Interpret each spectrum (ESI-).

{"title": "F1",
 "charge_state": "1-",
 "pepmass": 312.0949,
 "ms2": [[134.049,999,"C7H6N2O-•"],[107.038,325,"C6H5NO-•"],[61.988,203],[58.921,190],[56.022,162],[55.031,161,"C2H3N2-"]]}
Interpretation: Ion formula C11H14N5O6-; adduct and structure open. Eluted at 1698 s. Energy setting: 53.

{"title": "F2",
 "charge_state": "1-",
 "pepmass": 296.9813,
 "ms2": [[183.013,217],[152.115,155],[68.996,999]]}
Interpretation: Ion formula C5H4F6NaO6-; adduct and structure open. This ion alone may not settle the call. Eluted at 1910 s. Energy setting: 53.

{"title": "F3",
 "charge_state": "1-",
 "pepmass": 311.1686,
 "ms2": [[311.170,484,"precursor"],[183.013,999,"C8H7O3S- (C9H20 lost)"],[175.903,127],[119.052,680],[82.947,138],[79.958,435],[70.094,111],[55.085,112]]}
Interpretation: Ion C17H27O3S-, likely [M-H]- of C17H28O3S; structure open. Likely class: Benzene and substituted derivatives. Eluted at 1913 s. Energy setting: 53.
Candidates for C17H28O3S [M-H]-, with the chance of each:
  C11-LAS, CCCCCCC(CCCC)c1ccc(S(=O)(=O)O)cc1 (11%)
  4-undecan-3-ylbenzenesulfonic acid, CCCCCCCCC(CC)c1ccc(S(=O)(=O)O)cc1 (7%)
  4-undecan-6-ylbenzenesulfonic acid, CCCCCC(CCCCC)c1ccc(S(=O)(=O)O)cc1 (5%)
  4-undecan-4-ylbenzenesulfonic acid, CCCCCCCC(CCC)c1ccc(S(=O)(=O)O)cc1 (in silico) (5%)
  not listed (72%)

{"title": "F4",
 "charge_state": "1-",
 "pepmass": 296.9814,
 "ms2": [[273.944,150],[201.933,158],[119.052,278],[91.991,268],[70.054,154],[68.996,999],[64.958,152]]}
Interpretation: Ion formula C5H4F6NaO6-; adduct and structure open. This ion alone may not settle the call. Eluted at 1962 s. Energy setting: 53.

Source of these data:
Organism: Mus musculus
Acquired on: Thermo Q Exactive Orbitrap
Material: duodenum intestinal content
Treatment: vehicle (saline)
Time: 4 h after injection
Sample metadata: chromatography: HILIC; Merck SeQuant ZIC-HILIC (150 x 2.1 mm, 5 µm); treatment group: Vehicle; sample source: Intestinal content
Dataset: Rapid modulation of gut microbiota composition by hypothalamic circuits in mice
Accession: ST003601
